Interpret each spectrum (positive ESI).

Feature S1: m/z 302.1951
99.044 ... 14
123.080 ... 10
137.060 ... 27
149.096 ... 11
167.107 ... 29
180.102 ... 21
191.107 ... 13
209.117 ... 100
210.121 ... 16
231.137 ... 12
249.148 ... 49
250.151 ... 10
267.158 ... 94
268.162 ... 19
Main product ions: 267.158 C15H23O4+, 249.148 C15H21O3+, 209.117 C12H17O3+, 167.107 C10H15O2+. Ion C15H28NO5+, likely [M+NH4]+ of C15H24O5; structure open. Retention time: 2.7 min.

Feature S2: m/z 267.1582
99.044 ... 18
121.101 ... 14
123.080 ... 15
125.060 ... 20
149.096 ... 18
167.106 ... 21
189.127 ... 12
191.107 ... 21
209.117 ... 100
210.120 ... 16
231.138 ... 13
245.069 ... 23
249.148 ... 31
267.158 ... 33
Composition C15H23O4+; not identified further. Co-elutes with S1, which gives this ion as a fragment: possibly formed in the source. Retention time: 2.7 min.

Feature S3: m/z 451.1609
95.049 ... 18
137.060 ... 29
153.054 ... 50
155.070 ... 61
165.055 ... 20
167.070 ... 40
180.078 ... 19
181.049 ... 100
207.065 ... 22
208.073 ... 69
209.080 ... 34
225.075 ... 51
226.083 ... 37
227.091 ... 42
Fragment formulas: 227.091 C11H15O5+, 225.075 C11H13O5+, 181.049 C9H9O4+, 167.070 C9H11O3+, 155.070 C8H11O3+, 153.054 C8H9O3+. Composition C22H27O10+; not identified further. Class: Organooxygen compounds. Retention time: 2.7 min.

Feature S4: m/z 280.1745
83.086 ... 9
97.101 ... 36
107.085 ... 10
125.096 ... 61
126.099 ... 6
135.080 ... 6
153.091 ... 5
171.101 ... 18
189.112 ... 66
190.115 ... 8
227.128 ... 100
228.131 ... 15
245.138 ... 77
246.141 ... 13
Ion C12H26NO6+, likely [M+NH4]+ of C12H22O6; structure open. Retention time: 2.5 min.

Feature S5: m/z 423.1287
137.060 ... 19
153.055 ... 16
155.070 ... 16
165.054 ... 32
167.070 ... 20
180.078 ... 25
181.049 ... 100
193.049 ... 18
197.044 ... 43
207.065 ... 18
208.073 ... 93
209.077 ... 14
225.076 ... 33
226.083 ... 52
Ion C20H23O10+, likely [M+H]+ of C20H22O10; structure open. Retention time: 2.7 min.
Candidates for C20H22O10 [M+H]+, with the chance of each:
  COc1cc(C(=O)C(CO)Oc2c(OC)cc(C(=O)O)cc2OC)cc(OC)c1O (0.47)
  not listed (0.53)

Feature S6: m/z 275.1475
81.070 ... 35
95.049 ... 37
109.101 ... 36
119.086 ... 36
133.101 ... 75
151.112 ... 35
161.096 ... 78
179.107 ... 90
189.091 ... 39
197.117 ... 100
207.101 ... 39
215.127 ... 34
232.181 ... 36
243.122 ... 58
Ion C13H23O6+, likely [M+H]+ of C13H22O6; structure open. Retention time: 2.7 min.

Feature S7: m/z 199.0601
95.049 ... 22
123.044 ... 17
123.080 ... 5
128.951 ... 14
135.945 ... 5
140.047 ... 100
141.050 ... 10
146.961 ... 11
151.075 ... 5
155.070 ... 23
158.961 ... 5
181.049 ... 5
Main product ions: 181.049 C9H9O4+, 155.070 C8H11O3+, 123.044 C7H7O2+, 95.049 C6H7O+. [M+H]+, C9H10O5, COc1cc(C(=O)O)cc(OC)c1O, Syringic acid [level 2]. Retention time: 2.8 min.

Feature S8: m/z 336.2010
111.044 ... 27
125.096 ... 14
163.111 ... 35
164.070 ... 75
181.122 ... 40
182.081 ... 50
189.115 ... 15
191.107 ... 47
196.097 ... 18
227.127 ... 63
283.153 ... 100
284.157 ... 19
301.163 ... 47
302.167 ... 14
Composition C15H30NO7+; not identified further. Retention time: 2.8 min.

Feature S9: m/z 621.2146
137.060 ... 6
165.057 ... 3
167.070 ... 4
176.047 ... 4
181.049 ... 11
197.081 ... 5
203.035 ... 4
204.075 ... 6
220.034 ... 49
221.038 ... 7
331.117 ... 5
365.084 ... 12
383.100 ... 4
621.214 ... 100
Ion C28H38NaO14+, likely [M+Na]+ of C28H38O14; structure open. Retention time: 2.6 min.

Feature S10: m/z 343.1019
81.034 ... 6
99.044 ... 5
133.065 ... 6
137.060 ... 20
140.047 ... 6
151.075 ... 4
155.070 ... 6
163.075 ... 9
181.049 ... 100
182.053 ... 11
Peaks explained: 181.049 C9H9O4+, 163.075 C10H11O2+, 155.070 C8H11O3+, 137.060 C8H9O2+, 133.065 C9H9O+, 81.034 C5H5O+. Composition C15H19O9+; not identified further. Retention time: 2.6 min.

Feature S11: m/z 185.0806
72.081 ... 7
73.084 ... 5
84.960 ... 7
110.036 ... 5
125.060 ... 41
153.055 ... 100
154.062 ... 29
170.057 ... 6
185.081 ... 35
Composition C9H13O4+; not identified further. Retention time: 2.8 min.

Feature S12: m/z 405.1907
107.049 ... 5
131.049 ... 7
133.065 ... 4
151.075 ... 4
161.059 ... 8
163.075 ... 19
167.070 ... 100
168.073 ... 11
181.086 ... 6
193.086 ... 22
Composition C22H29O7+; not identified further. Retention time: 2.6 min.

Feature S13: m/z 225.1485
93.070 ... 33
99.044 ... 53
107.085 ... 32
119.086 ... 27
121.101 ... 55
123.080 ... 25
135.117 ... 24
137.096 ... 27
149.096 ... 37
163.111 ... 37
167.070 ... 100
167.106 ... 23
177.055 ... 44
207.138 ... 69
Composition C13H21O3+; not identified further. Retention time: 2.7 min.

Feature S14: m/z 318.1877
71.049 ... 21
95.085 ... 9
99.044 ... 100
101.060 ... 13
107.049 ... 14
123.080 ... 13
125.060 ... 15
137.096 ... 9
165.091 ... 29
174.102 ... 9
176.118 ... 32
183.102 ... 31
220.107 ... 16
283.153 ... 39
Ion C15H28NO6+, likely [M+NH4]+ of C15H24O6; structure open. Retention time: 2.7 min.

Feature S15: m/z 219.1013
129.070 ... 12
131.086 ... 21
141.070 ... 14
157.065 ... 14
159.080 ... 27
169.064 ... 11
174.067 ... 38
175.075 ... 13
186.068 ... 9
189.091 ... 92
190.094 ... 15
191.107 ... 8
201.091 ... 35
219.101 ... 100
Main product ions: 201.091 C13H13O2+, 189.091 C12H13O2+, 159.080 C11H11O+, 157.065 C11H9O+, 141.070 C11H9+, 131.086 C10H11+. Composition C13H15O3+; not identified further. Retention time: 2.5 min.

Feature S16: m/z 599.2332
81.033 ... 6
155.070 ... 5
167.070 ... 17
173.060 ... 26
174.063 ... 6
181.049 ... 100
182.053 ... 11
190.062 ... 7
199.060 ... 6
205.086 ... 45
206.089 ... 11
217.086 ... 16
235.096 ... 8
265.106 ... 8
Peaks explained: 205.086 C12H13O3+, 181.049 C9H9O4+, 173.060 C11H9O2+, 167.070 C9H11O3+. Ion C28H39O14+, likely [M+H]+ of C28H38O14; structure open. Class: Lignan glycosides. Retention time: 2.6 min.

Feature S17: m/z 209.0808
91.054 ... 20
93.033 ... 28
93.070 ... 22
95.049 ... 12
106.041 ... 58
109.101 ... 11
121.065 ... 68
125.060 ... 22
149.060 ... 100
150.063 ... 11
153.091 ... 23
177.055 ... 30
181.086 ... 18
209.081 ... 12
Main product ions: 149.060 C9H9O2+, 121.065 C8H9O+. Composition C11H13O4+; not identified further. Retention time: 2.7 min.

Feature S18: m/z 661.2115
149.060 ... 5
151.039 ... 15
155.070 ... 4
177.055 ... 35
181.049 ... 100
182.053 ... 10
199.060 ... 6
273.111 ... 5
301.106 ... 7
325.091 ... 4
Composition C32H37O15+; not identified further. Retention time: 2.8 min.

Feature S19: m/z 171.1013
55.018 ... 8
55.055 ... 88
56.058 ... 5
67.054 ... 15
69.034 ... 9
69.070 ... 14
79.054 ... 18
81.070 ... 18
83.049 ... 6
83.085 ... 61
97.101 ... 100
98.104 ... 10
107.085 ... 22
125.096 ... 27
Main product ions: 97.101 C7H13+, 55.055 C4H7+. Composition C9H15O3+; not identified further. Retention time: 2.6 min.

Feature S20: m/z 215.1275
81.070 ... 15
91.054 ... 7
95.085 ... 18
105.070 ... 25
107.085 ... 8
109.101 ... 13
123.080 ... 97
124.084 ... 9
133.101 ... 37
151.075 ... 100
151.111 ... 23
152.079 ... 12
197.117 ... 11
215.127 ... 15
Peaks explained: 151.111 C10H15O+, 151.075 C9H11O2+, 133.101 C10H13+, 105.070 C8H9+. Composition C11H19O4+; not identified further. Retention time: 2.6 min.

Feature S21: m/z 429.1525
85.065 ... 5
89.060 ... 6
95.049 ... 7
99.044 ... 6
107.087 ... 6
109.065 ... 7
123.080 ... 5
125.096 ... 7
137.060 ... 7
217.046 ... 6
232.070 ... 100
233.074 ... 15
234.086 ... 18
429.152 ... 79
Ion C21H26NaO8+, likely [M+Na]+ of C21H26O8; structure open. Retention time: 2.7 min.
Candidates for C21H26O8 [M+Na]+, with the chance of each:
  COc1cc(C(O)C(CO)Oc2c(OC)cc(C=CCO)cc2OC)ccc1O (0.15)
  not listed (0.85)

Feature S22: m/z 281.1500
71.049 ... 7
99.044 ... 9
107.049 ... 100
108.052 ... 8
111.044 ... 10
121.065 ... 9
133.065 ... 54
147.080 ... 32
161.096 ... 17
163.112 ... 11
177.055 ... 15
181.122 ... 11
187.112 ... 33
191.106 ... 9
Composition C19H21O2+; not identified further. Retention time: 2.7 min.

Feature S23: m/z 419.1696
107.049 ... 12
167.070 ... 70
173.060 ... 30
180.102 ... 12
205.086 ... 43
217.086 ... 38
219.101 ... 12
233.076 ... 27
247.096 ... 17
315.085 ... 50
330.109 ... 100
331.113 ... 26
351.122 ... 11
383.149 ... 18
Formula C22H26O8, ion [M+H]+. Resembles syringaresinol (COc1cc(C2OCC3C(c4cc(OC)c(O)c(OC)c4)OCC23)cc(OC)c1O) but not peak for peak; possibly an isomer. Retention time: 2.6 min.

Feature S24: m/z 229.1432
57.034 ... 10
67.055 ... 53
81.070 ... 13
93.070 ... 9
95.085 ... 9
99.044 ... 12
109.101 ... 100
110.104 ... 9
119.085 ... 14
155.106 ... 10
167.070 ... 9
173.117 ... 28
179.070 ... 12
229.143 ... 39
Ion C12H21O4+, likely [M+H]+ of C12H20O4; structure open. Retention time: 2.7 min.

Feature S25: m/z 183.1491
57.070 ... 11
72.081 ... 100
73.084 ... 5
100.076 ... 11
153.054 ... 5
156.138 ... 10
Composition C10H19N2O+; not identified further. Retention time: 2.8 min.

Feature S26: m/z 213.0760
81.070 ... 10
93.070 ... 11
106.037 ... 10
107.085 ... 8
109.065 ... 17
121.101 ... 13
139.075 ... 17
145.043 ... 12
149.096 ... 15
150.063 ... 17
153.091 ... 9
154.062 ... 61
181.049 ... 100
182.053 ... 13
Ion C10H13O5+, likely [M+H]+ of C10H12O5; structure open. Retention time: 2.8 min.
Candidates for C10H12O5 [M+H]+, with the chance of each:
  Methyl syringate, COC(=O)c1cc(OC)c(O)c(OC)c1 (0.46)
  COC(=O)c1cc(O)c(OC)c(OC)c1 (0.04)
  not listed (0.50)

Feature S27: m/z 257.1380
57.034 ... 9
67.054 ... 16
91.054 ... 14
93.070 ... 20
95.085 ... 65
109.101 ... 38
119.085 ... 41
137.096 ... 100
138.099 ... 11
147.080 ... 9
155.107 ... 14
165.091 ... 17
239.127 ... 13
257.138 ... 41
Composition C13H21O5+; not identified further. Retention time: 2.8 min.

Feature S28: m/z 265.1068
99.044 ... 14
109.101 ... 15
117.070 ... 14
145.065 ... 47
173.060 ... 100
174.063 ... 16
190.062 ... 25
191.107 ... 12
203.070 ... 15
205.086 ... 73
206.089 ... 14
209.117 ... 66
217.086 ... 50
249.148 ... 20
Fragments: 205.086 C12H13O3+, 173.060 C11H9O2+. Composition C14H17O5+; not identified further. Retention time: 2.7 min.

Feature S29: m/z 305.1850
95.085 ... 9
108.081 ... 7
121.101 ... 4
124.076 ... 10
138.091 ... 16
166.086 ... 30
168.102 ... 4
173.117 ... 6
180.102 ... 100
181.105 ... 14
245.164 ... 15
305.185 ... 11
Composition C17H25N2O3+; not identified further. Retention time: 2.8 min.

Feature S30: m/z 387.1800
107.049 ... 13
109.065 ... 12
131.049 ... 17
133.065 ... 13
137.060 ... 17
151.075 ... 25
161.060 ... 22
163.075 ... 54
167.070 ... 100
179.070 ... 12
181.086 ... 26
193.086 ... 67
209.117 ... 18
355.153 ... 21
Composition C22H27O6+; not identified further. Retention time: 2.6 min.

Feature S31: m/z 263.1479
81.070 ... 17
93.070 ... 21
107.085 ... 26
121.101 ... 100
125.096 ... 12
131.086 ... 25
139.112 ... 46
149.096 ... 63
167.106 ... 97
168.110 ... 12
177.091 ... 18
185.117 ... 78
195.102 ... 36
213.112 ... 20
Ion C12H23O6+, likely [M+H]+ of C12H22O6; structure open. Retention time: 2.8 min.

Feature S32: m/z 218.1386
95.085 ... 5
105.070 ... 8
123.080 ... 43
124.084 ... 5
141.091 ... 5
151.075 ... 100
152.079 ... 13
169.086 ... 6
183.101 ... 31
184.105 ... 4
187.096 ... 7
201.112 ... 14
Fragment formulas: 201.112 C10H17O4+, 183.101 C10H15O3+, 151.075 C9H11O2+, 105.070 C8H9+. Composition C10H20NO4+; not identified further. Retention time: 2.8 min.

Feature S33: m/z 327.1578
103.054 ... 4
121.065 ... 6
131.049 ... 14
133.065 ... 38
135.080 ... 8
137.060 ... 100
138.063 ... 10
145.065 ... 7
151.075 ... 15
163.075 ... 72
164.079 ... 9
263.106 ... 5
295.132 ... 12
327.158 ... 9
Composition C20H23O4+; not identified further. Retention time: 2.5 min.
Candidates, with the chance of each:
  Secoisolariciresinol, COc1cc(CC(CO)C(CO)Cc2ccc(O)c(OC)c2)ccc1O as [M+H-2H2O]+ (0.30)
  COc1ccc2c(c1)CC(C1COc3ccc(OC)cc3C1)CO2 as [M+H]+ (0.03)
  not listed (0.67)

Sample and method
Species: Homo sapiens
Acquired on: Q Exactive
Study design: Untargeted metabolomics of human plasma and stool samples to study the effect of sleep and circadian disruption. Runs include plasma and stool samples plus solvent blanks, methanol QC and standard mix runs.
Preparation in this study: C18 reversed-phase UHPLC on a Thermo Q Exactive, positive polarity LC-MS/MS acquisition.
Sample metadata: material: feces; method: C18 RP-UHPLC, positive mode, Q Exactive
Data set: ONR HumanStudy
